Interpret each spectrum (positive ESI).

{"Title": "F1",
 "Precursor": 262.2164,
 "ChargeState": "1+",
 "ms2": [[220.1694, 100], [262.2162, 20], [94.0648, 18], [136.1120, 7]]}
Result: Likely formula C17H27NO ([M+H]+, ion C17H28NO+). RT 19.4 min.
Assigned peaks: 94.0648 C6H8N+; 136.1120 C9H14N+; 220.1694 C14H22NO+ (C3H6 lost); 262.2162 precursor
Structure candidates for C17H27NO [M+H]+, most likely first: N-(4-propan-2-ylphenyl)octanamide, CCCCCCCC(=O)Nc1ccc(C(C)C)cc1 (0.34); N-(2-propan-2-ylphenyl)octanamide, CCCCCCCC(=O)Nc1ccccc1C(C)C (0.05); not listed (0.61)

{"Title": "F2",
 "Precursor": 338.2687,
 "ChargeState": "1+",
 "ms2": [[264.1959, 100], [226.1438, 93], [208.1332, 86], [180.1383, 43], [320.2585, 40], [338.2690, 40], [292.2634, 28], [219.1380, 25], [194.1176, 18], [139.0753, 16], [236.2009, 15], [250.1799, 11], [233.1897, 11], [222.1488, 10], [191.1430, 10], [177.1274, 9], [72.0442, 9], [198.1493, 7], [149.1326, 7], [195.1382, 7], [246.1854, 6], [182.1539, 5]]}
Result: Likely formula C20H35NO3 ([M+H]+, ion C20H36NO3+). RT 18.3 min.
Assigned peaks: 72.0442 C3H6NO+; 139.0753 C8H11O2+; 149.1326 C11H17+; 177.1274 C12H17O+; 180.1383 C11H18NO+; 182.1539 C11H20NO+; 191.1430 C13H19O+; 194.1176 C11H16NO2+; 195.1382 C12H19O2+; 198.1493 C11H20NO2+; 208.1332 C12H18NO2+; 222.1488 C13H20NO2+; 226.1438 C12H20NO3+; 233.1897 C16H25O+; 236.2009 C15H26NO+; 250.1799 C15H24NO2+ (C5H12O lost); 264.1959 C16H26NO2+ (C4H10O lost); 292.2634 C19H34NO+ (CH2O2 lost); 320.2585 C20H34NO2+ (H2O lost); 338.2690 precursor

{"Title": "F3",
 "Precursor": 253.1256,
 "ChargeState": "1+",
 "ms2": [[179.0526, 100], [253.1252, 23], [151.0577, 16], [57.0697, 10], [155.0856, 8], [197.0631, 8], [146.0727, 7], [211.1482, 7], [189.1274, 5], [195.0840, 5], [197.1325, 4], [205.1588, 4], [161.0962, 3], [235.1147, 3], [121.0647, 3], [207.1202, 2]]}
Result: The ion is C14H21O2S+. RT 19.1 min.
Assigned peaks: 57.0697 C4H9+; 151.0577 C9H11S+; 155.0856 C12H11+ (C2H10O2S lost); 179.0526 C10H11OS+ (C4H10O lost); 189.1274 C13H17O+ (CH4OS lost); 195.0840 C11H15OS+ (C3H6O lost); 197.0631 C10H13O2S+ (C4H8 lost); 253.1252 precursor

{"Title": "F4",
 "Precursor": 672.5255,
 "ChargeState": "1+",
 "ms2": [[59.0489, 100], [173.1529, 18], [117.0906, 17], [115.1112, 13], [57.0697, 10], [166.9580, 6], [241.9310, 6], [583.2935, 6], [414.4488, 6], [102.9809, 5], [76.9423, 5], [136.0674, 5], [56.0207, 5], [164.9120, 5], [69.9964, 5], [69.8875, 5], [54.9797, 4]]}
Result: The ion is C34H74NO11+. Another ion of the same compound would help confirm this. RT 20.1 min.
Assigned peaks: 57.0697 C4H9+; 59.0489 C3H7O+; 115.1112 C7H15O+; 117.0906 C6H13O2+; 173.1529 C10H21O2+

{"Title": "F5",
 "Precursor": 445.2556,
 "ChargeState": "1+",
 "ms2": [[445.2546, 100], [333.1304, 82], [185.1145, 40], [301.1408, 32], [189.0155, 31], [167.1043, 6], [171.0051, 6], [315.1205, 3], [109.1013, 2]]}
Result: Likely formula C24H38O6 ([M+Na]+, ion C24H38NaO6+). RT 18.9 min.
Assigned peaks: 167.1043 C8H16NaO2+; 185.1145 C8H18NaO3+; 189.0155 C8H6NaO4+; 301.1408 C16H22NaO4+; 333.1304 C16H22NaO6+; 445.2546 precursor

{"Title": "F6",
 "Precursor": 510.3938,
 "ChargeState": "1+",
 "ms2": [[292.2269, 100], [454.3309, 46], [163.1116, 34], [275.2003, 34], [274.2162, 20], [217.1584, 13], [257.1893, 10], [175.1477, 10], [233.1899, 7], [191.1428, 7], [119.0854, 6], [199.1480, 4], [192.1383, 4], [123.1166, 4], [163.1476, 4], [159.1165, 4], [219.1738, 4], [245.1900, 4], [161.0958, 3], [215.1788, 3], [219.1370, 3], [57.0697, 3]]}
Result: Tentative composition C33H52NO3+. RT 21.3 min.
Assigned peaks: 119.0854 C9H11+; 123.1166 C9H15+; 163.1116 C11H15O+; 175.1477 C13H19+; 191.1428 C13H19O+; 192.1383 C12H18NO+; 199.1480 C15H19+; 217.1584 C15H21O+; 233.1899 C16H25O+; 257.1893 C18H25O+; 274.2162 C18H28NO+; 275.2003 C18H27O2+; 292.2269 C18H30NO2+; 454.3309 C29H44NO3+ (C4H8 lost)

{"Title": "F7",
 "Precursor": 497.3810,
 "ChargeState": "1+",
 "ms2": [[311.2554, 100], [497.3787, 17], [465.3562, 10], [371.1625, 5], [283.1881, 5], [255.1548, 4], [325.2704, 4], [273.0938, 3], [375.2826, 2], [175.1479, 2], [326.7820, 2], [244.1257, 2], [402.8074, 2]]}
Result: No confident match or formula. RT 21.4 min.

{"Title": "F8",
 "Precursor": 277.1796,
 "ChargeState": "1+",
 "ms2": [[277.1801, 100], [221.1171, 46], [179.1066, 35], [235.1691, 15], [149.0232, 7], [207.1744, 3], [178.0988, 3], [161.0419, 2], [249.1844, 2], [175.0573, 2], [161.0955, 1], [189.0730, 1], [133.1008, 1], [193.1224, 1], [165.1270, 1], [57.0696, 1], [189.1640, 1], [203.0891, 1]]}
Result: The ion is C17H25O3+. RT 18.3 min.
Assigned peaks: 149.0232 C8H5O3+; 179.1066 C11H15O2+ (C6H10O lost); 207.1744 C14H23O+ (C3H2O2 lost); 221.1171 C13H17O3+ (C4H8 lost); 235.1691 C15H23O2+ (C2H2O lost); 249.1844 C16H25O2+ (CO lost); 277.1801 precursor

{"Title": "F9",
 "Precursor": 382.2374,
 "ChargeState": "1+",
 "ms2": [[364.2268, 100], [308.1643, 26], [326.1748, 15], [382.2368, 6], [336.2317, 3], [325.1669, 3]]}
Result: Likely formula C24H31NO3 ([M+H]+, ion C24H32NO3+). RT 20.3 min.
Assigned peaks: 308.1643 C20H22NO2+ (C4H10O lost); 326.1748 C20H24NO3+ (C4H8 lost); 364.2268 C24H30NO2+ (H2O lost); 382.2368 precursor
Structure candidates for C24H31NO3 [M+H]+, most likely first: CC(C)=CC1CC(C)C2CCC(C)c3c2c1c(C)c1nc(CCC(=O)O)oc31 (0.25); not listed (0.75)

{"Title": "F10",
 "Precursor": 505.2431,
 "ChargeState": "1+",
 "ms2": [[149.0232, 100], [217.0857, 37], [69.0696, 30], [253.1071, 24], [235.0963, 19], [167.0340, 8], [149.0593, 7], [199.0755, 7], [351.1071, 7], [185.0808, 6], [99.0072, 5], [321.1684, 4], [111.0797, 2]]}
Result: Tentative composition C27H37O9+. RT 18.0 min.
Assigned peaks: 69.0696 C5H9+; 99.0072 C4H3O3+; 149.0232 C8H5O3+; 149.0593 C9H9O2+; 167.0340 C8H7O4+; 185.0808 C9H13O4+; 199.0755 C13H11O2+; 217.0857 C13H13O3+; 235.0963 C13H15O4+; 253.1071 C13H17O5+; 351.1071 C17H19O8+

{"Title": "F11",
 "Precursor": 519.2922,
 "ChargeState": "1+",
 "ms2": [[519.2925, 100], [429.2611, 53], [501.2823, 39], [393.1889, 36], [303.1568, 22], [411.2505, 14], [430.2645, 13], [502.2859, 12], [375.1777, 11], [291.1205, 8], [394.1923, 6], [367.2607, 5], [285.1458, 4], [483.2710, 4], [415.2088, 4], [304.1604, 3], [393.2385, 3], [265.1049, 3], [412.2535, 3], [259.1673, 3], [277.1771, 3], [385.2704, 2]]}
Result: Likely formula C27H44O8 ([M+Na]+, ion C27H44NaO8+). RT 18.4 min.
Assigned peaks: 259.1673 C15H24NaO2+; 265.1049 C12H18NaO5+; 277.1771 C15H26NaO3+; 285.1458 C16H22NaO3+; 291.1205 C14H20NaO5+; 303.1568 C16H24NaO4+; 367.2607 C23H36NaO2+; 375.1777 C19H28NaO6+; 393.1889 C19H30NaO7+; 411.2505 C24H36NaO4+; 415.2088 C22H32NaO6+; 429.2611 C24H38NaO5+ (C3H6O3 lost); 501.2823 C27H42NaO7+ (H2O lost); 519.2925 precursor

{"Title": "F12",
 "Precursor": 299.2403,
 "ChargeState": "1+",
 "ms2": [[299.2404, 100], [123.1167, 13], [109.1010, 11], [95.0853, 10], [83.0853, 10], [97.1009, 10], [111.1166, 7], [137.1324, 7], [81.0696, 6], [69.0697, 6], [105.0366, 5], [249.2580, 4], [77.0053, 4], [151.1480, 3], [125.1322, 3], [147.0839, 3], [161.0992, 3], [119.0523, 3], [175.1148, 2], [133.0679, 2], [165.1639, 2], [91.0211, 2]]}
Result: Likely formula C18H34OS ([M+H]+, ion C18H35OS+). RT 20.0 min.
Assigned peaks: 69.0697 C5H9+; 77.0053 C2H5OS+; 81.0696 C6H9+; 83.0853 C6H11+; 91.0211 C3H7OS+; 95.0853 C7H11+; 97.1009 C7H13+; 105.0366 C4H9OS+; 109.1010 C8H13+; 111.1166 C8H15+; 119.0523 C5H11OS+; 123.1167 C9H15+; 125.1322 C9H17+; 133.0679 C6H13OS+; 137.1324 C10H17+; 147.0839 C7H15OS+; 151.1480 C11H19+; 161.0992 C8H17OS+; 165.1639 C12H21+; 175.1148 C9H19OS+; 249.2580 C18H33+ (H2OS lost); 299.2404 precursor

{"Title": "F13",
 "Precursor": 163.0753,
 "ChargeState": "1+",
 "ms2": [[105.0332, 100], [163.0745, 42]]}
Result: Likely formula C10H10O2 ([M+H]+, ion C10H11O2+). RT 19.0 min.
Assigned peaks: 105.0332 C7H5O+ (C3H6O lost); 163.0745 precursor
Structure candidates for C10H10O2 [M+H]+, most likely first: Allyl benzoate, C=CCOC(=O)c1ccccc1 (0.35); Benzoylacetone, CC(=O)CC(=O)c1ccccc1 (0.14); 5-methylidene-4-oxatricyclo[5.2.1.02,6]dec-8-en-3-one, C=C1OC(=O)C2C3C=CC(C3)C12 (0.12); not listed (0.39)

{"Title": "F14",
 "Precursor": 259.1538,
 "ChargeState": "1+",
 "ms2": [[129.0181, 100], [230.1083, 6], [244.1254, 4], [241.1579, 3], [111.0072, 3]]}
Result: Likely formula C13H22O5 ([M+H]+, ion C13H23O5+). RT 19.2 min.
Assigned peaks: 129.0181 C5H5O4+
Structure candidates for C13H22O5 [M+H]+, most likely first: bis(2-methylpropyl) 3-oxopentanedioate, CC(C)COC(=O)CC(=O)CC(=O)OCC(C)C (0.13); dibutyl 3-oxopentanedioate, CCCCOC(=O)CC(=O)CC(=O)OCCCC (0.08); dibutyl 2-acetylpropanedioate, CCCCOC(=O)C(C(C)=O)C(=O)OCCCC (0.06); bis(2-methylpropyl) 2-acetylpropanedioate, CC(=O)C(C(=O)OCC(C)C)C(=O)OCC(C)C (0.05); not listed (0.68)

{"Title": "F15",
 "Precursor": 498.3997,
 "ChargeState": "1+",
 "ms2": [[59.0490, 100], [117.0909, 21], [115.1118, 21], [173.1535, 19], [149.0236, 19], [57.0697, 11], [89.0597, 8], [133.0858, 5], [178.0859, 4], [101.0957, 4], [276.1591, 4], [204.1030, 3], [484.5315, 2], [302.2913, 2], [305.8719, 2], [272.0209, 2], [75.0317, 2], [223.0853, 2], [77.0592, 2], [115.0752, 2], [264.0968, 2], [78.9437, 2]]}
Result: Likely formula C25H52O8 ([M+NH4]+, ion C25H56NO8+). Class: Organooxygen compounds. RT 18.6 min.
Assigned peaks: 57.0697 C4H9+; 59.0490 C3H7O+; 89.0597 C4H9O2+; 115.1118 C7H15O+; 117.0909 C6H13O2+; 133.0858 C6H13O3+; 173.1535 C10H21O2+
Structure candidates for C25H52O8 [M+NH4]+, most likely first: CCCCOCC(C)OCC(C)OCC(C)OCC(C)OCC(C)OCC(C)OCC(C)O (0.36); CCCCOC(C)COC(C)COC(C)COC(C)COC(C)COC(C)COC(C)CO (0.07); CCC(C)OCC(C)OCC(C)OCC(C)OCC(C)OCC(C)OCC(C)OCC(C)O (0.05); CC(C)COC(C)COC(C)COC(C)COC(C)COC(C)COC(C)COC(C)CO (0.04); not listed (0.48)

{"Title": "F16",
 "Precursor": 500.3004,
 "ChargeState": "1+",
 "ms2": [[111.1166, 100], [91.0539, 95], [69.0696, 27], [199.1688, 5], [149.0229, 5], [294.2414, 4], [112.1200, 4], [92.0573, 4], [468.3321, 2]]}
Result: Likely formula C29H38O6 ([M+NH4]+, ion C29H42NO6+). RT 20.6 min.
Assigned peaks: 69.0696 C5H9+; 91.0539 C7H7+; 111.1166 C8H15+; 149.0229 C8H5O3+; 199.1688 C12H23O2+; 294.2414 C18H32NO2+

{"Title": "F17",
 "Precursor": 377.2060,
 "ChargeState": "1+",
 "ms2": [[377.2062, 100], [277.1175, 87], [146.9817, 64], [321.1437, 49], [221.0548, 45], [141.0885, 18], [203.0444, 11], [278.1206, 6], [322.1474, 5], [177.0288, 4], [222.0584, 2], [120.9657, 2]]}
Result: Likely formula C16H35O6P ([M+Na]+, ion C16H35NaO6P+). Class: Organic phosphoric acids and derivatives. RT 18.6 min.
Assigned peaks: 141.0885 C6H14NaO2+; 146.9817 C2H5NaO4P+; 177.0288 C4H11NaO4P+; 203.0444 C6H13NaO4P+; 221.0548 C6H15NaO5P+; 277.1175 C10H23NaO5P+; 321.1437 C12H27NaO6P+ (C4H8 lost); 377.2062 precursor
Structure candidates for C16H35O6P [M+Na]+, most likely first: CCCCOCCOP(=O)(OCCCC)OCCOCCCC (in silico) (0.22); not listed (0.78)

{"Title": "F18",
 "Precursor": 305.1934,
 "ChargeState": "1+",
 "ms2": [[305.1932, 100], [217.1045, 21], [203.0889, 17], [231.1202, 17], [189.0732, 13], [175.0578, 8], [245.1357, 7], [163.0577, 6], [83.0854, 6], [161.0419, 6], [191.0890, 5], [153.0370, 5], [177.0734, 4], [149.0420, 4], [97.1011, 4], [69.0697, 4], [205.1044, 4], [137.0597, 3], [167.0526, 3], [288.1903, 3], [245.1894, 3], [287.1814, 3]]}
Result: Tentative composition C19H29OS+. RT 19.0 min.
Assigned peaks: 69.0697 C5H9+; 83.0854 C6H11+; 97.1011 C7H13+; 149.0420 C9H9S+; 153.0370 C8H9OS+; 161.0419 C10H9S+; 163.0577 C10H11S+; 167.0526 C9H11OS+; 175.0578 C11H11S+; 177.0734 C11H13S+; 189.0732 C12H13S+; 191.0890 C12H15S+; 203.0889 C13H15S+; 205.1044 C13H17S+; 217.1045 C14H17S+ (C5H12O lost); 231.1202 C15H19S+ (C4H10O lost); 245.1357 C16H21S+ (C3H8O lost); 245.1894 C17H25O+ (C2H4S lost); 288.1903 C19H28S+•; 305.1932 precursor

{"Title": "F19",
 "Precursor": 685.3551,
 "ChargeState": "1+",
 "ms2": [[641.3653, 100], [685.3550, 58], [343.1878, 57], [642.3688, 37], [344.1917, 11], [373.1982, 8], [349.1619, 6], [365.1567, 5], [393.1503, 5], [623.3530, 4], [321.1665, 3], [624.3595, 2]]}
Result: Likely formula C36H54O11 ([M+Na]+, ion C36H54NaO11+). RT 18.7 min.
Assigned peaks: 343.1878 C19H28NaO4+; 349.1619 C17H26NaO6+; 365.1567 C17H26NaO7+; 373.1982 C20H30NaO5+; 393.1503 C18H26NaO8+; 623.3530 C35H52NaO8+ (CH2O3 lost); 641.3653 C35H54NaO9+ (CO2 lost); 685.3550 precursor

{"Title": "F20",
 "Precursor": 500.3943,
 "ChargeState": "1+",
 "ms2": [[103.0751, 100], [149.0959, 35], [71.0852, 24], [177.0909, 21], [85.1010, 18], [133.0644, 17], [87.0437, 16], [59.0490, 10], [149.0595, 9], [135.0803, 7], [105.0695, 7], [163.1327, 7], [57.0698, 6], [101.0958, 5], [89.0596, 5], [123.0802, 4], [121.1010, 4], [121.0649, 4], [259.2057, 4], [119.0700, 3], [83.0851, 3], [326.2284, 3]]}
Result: The ion is C28H54NO6+. Class: Phenol ethers. RT 21.5 min.
Assigned peaks: 57.0698 C4H9+; 59.0490 C3H7O+; 71.0852 C5H11+; 85.1010 C6H13+; 87.0437 C4H7O2+; 101.0958 C6H13O+; 103.0751 C5H11O2+; 105.0695 C8H9+; 123.0802 C8H11O+; 133.0644 C9H9O+; 135.0803 C9H11O+; 149.0595 C9H9O2+; 149.0959 C10H13O+; 163.1327 C8H19O3+; 177.0909 C11H13O2+

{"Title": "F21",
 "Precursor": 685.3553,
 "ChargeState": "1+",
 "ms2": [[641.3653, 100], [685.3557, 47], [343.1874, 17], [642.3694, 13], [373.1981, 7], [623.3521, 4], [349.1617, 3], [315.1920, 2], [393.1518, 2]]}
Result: Likely formula C36H54O11 ([M+Na]+, ion C36H54NaO11+). RT 18.1 min.
Assigned peaks: 343.1874 C19H28NaO4+; 373.1981 C20H30NaO5+; 641.3653 C35H54NaO9+ (CO2 lost); 685.3557 precursor

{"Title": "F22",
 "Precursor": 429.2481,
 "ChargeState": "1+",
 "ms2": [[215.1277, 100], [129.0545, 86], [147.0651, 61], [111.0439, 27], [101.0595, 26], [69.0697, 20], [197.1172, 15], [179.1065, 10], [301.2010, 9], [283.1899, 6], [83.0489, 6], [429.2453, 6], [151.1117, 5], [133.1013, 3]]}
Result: The ion is C22H37O8+. RT 18.5 min.
Assigned peaks: 69.0697 C5H9+; 83.0489 C5H7O+; 101.0595 C5H9O2+; 111.0439 C6H7O2+; 129.0545 C6H9O3+; 147.0651 C6H11O4+; 151.1117 C10H15O+; 179.1065 C11H15O2+; 197.1172 C11H17O3+; 215.1277 C11H19O4+; 283.1899 C16H27O4+; 301.2010 C16H29O5+; 429.2453 precursor

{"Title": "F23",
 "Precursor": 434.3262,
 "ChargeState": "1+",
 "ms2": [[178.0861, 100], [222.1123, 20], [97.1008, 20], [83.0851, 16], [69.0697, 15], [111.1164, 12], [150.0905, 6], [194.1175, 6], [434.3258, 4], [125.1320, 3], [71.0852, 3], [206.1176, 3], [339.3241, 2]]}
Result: The ion is C26H44NO4+. RT 21.0 min.
Assigned peaks: 69.0697 C5H9+; 83.0851 C6H11+; 97.1008 C7H13+; 111.1164 C8H15+; 150.0905 C9H12NO+; 178.0861 C10H12NO2+; 194.1175 C11H16NO2+; 222.1123 C12H16NO3+; 434.3258 precursor

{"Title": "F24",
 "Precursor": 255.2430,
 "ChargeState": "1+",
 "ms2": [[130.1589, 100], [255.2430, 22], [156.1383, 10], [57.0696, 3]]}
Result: Likely formula C15H30N2O ([M+H]+, ion C15H31N2O+). Class: Organic carbonic acids and derivatives. RT 18.5 min.
Assigned peaks: 130.1589 C8H20N+; 156.1383 C9H18NO+ (C6H13N lost); 255.2430 precursor
Structure candidates for C15H30N2O [M+H]+, most likely first: 1,1-dibutyl-3-cyclohexylurea, CCCCN(CCCC)C(=O)NC1CCCCC1 (0.32); 3-cyclohexyl-1,1-bis(2-methylpropyl)urea, CC(C)CN(CC(C)C)C(=O)NC1CCCCC1 (0.17); not listed (0.51)

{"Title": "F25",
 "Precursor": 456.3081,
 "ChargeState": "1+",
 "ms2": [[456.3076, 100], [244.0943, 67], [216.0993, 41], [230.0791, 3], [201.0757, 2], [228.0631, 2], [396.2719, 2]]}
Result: The ion is C26H43NNaO4+. Another ion of the same compound would help confirm this. RT 21.0 min.
Assigned peaks: 216.0993 C11H15NNaO2+; 230.0791 C11H13NNaO3+; 244.0943 C12H15NNaO3+; 456.3076 precursor

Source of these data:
Source given for the study: environmental samples
MS platform: Q Exactive
Preparation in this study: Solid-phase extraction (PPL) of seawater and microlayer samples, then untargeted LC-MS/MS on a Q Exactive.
This injection: extract: solid-phase extraction (PPL); setting: seaspray mesocosm; material: filter
Title: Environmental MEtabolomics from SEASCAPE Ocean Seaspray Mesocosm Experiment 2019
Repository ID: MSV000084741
